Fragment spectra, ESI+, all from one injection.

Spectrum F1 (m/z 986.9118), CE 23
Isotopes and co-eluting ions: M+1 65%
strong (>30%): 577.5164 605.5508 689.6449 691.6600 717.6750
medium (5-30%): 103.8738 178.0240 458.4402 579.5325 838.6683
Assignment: Tentative composition C63H120NO6+. Elutes at 14.2 min.
Peak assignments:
- 717.6750: C47H89O4+
- 691.6600: C45H87O4+
- 689.6449: C45H85O4+
- 605.5508: C39H73O4+

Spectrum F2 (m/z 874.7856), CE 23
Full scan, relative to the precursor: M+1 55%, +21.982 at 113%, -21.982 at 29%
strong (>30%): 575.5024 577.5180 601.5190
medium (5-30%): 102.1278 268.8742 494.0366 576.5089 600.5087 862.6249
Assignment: The ion is C55H104NO6+. Class: Glycerolipids. Elutes at 14.6 min.
Peak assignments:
- 601.5190: C39H69O4+
- 577.5180: C37H69O4+
- 575.5024: C37H67O4+

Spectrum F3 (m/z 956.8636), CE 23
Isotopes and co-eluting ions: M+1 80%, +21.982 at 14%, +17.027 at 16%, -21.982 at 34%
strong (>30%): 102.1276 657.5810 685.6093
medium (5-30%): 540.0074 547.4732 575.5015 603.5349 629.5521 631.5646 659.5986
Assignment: The ion is C61H114NO6+. Class: Glycerolipids. Elutes at 12.9 min.
Peak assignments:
- 659.5986: C43H79O4+
- 657.5810: C43H77O4+
- 631.5646: C41H75O4+
- 603.5349: C39H71O4+
- 575.5015: C37H67O4+
- 547.4732: C35H63O4+

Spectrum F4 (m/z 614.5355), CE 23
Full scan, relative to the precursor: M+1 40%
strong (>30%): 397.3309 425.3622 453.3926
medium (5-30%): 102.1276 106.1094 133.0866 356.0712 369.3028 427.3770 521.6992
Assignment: The ion is C36H72NO6+. Elutes at 13.0 min.
Peak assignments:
- 453.3926: C28H53O4+
- 427.3770: C26H51O4+
- 425.3622: C26H49O4+
- 397.3309: C24H45O4+

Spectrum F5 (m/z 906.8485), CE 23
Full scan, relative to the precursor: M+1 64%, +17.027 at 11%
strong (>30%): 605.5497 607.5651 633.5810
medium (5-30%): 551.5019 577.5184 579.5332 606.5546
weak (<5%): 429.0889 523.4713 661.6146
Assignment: triacylglycerol; TG 54:1; C57H108O6; [M+NH4]+. Elutes at 13.1 min.
Peak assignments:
- 661.6146: C43H81O4+
- 633.5810: C41H77O4+
- 607.5651: C39H75O4+
- 605.5497: C39H73O4+
- 579.5332: C37H71O4+
- 577.5184: C37H69O4+
- 551.5019: C35H67O4+

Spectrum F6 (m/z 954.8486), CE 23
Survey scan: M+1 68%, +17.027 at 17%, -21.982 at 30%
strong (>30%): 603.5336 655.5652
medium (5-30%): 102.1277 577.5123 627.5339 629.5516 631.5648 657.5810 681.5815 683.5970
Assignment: The ion is C61H112NO6+. Class: Glycerolipids. Elutes at 12.7 min.
Peak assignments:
- 683.5970: C45H79O4+
- 681.5815: C45H77O4+
- 657.5810: C43H77O4+
- 655.5652: C43H75O4+
- 631.5648: C41H75O4+
- 629.5516: C41H73O4+
- 627.5339: C41H71O4+
- 603.5336: C39H71O4+

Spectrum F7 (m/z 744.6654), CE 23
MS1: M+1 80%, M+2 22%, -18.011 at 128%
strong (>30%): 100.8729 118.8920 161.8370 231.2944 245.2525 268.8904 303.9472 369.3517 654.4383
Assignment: cholesteryl ester; CE 24:5; C51H82O2; [M+NH4]+. Elutes at 12.5 min.
Peak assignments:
- 369.3517: C27H45+

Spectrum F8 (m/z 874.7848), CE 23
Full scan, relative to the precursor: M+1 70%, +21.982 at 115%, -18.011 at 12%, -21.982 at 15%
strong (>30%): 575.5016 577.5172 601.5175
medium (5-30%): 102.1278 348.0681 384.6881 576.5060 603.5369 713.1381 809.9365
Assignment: The ion is C55H104NO6+. Class: Glycerolipids. Elutes at 13.9 min.
Peak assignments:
- 601.5175: C39H69O4+
- 577.5172: C37H69O4+
- 575.5016: C37H67O4+

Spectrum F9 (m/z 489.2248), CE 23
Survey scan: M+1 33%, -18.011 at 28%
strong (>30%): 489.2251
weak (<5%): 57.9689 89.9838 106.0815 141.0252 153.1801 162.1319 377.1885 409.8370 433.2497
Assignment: Unassigned. Elutes at 14.8 min.

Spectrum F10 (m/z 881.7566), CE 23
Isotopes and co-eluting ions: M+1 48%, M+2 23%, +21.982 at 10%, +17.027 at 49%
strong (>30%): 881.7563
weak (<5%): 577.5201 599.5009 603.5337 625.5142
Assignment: Likely formula C55H102O6 ([M+Na]+, ion C55H102NaO6+). Class: Glycerolipids. Elutes at 12.3 min.
Peak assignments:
- 881.7563: C55H102NaO6+ precursor
- 599.5009: C37H68NaO4+
- 577.5201: C37H69O4+

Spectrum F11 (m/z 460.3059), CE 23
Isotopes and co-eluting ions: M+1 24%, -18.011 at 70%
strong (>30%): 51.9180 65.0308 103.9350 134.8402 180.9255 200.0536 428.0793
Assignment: No confident match or formula. Elutes at 15.0 min.

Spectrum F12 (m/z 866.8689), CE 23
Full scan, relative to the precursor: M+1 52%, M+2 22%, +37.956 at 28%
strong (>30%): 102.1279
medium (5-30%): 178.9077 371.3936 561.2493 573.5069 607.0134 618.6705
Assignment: No confident match or formula. Elutes at 14.5 min.

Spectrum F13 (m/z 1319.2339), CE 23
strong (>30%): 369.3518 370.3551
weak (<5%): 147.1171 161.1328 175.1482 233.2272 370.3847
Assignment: [2M+NH4]+ of CE 18:1, C45H78O2. Another ion of the same compound would help confirm this. Elutes at 12.3 min.
Peak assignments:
- 369.3518: C27H45+

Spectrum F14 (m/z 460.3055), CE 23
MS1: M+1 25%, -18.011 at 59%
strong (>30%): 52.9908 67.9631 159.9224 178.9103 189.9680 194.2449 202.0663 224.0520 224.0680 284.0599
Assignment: Not annotated. Elutes at 14.4 min.

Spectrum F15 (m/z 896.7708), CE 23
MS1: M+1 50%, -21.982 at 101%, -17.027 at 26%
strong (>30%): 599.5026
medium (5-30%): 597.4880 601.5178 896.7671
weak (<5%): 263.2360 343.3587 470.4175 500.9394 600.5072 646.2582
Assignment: Likely formula C57H98O6 ([M+NH4]+, ion C57H102NO6+). Class: Glycerolipids. Elutes at 12.9 min.
Peak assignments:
- 896.7671: C57H102NO6+ precursor
- 601.5178: C39H69O4+
- 599.5026: C39H67O4+
- 597.4880: C39H65O4+
- 263.2360: C18H31O+

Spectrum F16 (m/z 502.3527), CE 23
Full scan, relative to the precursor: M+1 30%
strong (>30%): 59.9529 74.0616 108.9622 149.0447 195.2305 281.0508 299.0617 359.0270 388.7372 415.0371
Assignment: No confident match or formula. Elutes at 15.0 min.

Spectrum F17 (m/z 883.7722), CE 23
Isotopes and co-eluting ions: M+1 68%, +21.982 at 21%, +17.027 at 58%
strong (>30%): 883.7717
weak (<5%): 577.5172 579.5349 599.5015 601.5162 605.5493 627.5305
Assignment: Likely formula C55H104O6 ([M+Na]+, ion C55H104NaO6+). Elutes at 12.6 min.
Peak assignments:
- 883.7717: C55H104NaO6+ precursor
- 627.5305: C39H72NaO4+
- 601.5162: C37H70NaO4+
- 599.5015: C37H68NaO4+
- 579.5349: C37H71O4+

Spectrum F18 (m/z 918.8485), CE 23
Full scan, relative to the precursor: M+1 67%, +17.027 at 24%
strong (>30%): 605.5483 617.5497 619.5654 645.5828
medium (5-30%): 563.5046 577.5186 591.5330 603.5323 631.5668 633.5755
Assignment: Lipid: TG 55:2 (C58H108O6, [M+NH4]+). Elutes at 12.9 min.
Peak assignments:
- 645.5828: C42H77O4+
- 631.5668: C41H75O4+
- 619.5654: C40H75O4+
- 617.5497: C40H73O4+
- 591.5330: C38H71O4+
- 577.5186: C37H69O4+
- 563.5046: C36H67O4+

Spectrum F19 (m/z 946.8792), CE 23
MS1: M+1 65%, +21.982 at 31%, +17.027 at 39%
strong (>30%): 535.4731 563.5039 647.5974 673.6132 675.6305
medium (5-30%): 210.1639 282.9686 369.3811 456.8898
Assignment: Tentative composition C60H116NO6+. Elutes at 13.3 min.
Peak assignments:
- 673.6132: C44H81O4+
- 647.5974: C42H79O4+
- 563.5039: C36H67O4+
- 535.4731: C34H63O4+

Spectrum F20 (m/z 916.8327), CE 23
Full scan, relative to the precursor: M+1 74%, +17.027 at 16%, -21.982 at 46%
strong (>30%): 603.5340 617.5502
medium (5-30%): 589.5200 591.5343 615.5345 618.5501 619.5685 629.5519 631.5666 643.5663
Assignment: [M+NH4]+ of TG 55:3, C58H106O6 (rule-based lipid annotation). Elutes at 12.7 min.
Peak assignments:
- 643.5663: C42H75O4+
- 631.5666: C41H75O4+
- 629.5519: C41H73O4+
- 617.5502: C40H73O4+
- 615.5345: C40H71O4+
- 603.5340: C39H71O4+
- 591.5343: C38H71O4+
- 589.5200: C38H69O4+

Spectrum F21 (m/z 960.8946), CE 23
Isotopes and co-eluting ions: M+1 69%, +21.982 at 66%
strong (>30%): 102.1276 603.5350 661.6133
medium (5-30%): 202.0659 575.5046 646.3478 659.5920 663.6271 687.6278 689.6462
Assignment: The ion is C61H118NO6+. Class: Glycerolipids. Elutes at 13.6 min.
Peak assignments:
- 687.6278: C45H83O4+
- 663.6271: C43H83O4+
- 661.6133: C43H81O4+
- 603.5350: C39H71O4+
- 575.5046: C37H67O4+

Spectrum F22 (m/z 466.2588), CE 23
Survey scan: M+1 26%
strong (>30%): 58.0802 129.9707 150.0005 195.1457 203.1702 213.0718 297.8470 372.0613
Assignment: No confident match or formula. Elutes at 14.6 min.

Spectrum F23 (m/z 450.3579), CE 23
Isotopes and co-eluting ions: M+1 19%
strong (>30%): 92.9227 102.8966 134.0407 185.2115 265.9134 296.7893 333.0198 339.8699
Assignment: Unknown. Elutes at 13.2 min.

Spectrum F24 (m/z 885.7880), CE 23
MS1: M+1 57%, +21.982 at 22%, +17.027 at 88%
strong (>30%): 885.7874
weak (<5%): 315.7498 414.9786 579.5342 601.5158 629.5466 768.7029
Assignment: Tentative composition C55H106NaO6+. Elutes at 13.0 min.
Peak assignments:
- 885.7874: C55H106NaO6+ precursor
- 629.5466: C39H74NaO4+
- 601.5158: C37H70NaO4+
- 579.5342: C37H71O4+

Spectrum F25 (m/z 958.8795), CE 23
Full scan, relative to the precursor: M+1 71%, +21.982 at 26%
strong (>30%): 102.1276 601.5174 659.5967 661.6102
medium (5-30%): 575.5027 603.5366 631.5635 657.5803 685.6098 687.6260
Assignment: The ion is C61H116NO6+. Class: Glycerolipids. Elutes at 13.3 min.
Peak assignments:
- 659.5967: C43H79O4+
- 657.5803: C43H77O4+
- 601.5174: C39H69O4+
- 575.5027: C37H67O4+

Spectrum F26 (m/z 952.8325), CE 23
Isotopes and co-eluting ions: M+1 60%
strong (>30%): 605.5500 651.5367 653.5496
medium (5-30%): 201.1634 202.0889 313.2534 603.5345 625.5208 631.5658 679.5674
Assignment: [M+NH4]+ of TG 58:6, C61H106O6 (rule-based lipid annotation). Elutes at 12.5 min.
Peak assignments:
- 679.5674: C45H75O4+
- 653.5496: C43H73O4+
- 631.5658: C41H75O4+
- 605.5500: C39H73O4+
- 603.5345: C39H71O4+
- 313.2534: C22H33O+
- 201.1634: C15H21+

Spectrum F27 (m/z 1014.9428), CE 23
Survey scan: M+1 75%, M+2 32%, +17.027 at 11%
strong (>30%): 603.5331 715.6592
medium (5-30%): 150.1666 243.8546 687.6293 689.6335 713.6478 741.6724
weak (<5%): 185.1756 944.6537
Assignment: triacylglycerol; TG 62:3; C65H120O6; [M+NH4]+. Elutes at 14.0 min.
Peak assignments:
- 715.6592: C47H87O4+
- 687.6293: C45H83O4+
- 603.5331: C39H71O4+

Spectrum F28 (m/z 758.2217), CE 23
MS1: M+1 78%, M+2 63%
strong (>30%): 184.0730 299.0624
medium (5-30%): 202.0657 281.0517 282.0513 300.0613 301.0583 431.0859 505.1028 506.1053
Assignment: Not annotated. Elutes at 14.7 min.

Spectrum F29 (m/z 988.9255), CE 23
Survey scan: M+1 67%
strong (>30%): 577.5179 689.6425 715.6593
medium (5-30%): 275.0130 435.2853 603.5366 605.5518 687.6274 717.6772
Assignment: Lipid: TG 60:2 (C63H118O6, [M+NH4]+). Elutes at 13.9 min.
Peak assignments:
- 717.6772: C47H89O4+
- 715.6593: C47H87O4+
- 689.6425: C45H85O4+
- 687.6274: C45H83O4+
- 605.5518: C39H73O4+
- 577.5179: C37H69O4+

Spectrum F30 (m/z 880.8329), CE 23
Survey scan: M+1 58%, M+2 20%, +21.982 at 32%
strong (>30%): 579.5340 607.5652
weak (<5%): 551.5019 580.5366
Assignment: Lipid: TG 52:0 (C55H106O6, [M+NH4]+). Elutes at 13.0 min.
Peak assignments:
- 607.5652: C39H75O4+
- 579.5340: C37H71O4+

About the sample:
Sample origin: Homo sapiens
Acquired on: Thermo Orbitrap Exploris 240
Sample metadata: strain: HFF-hTERT fibroblasts; treatment: mock infection; time: 72 hours post infection; material: cultured fibroblast cells; chromatography: Reversed phase; Phenomenex Kinetex C18 (100 x 2.1mm,2.6um); infection status: Uninfected
Title: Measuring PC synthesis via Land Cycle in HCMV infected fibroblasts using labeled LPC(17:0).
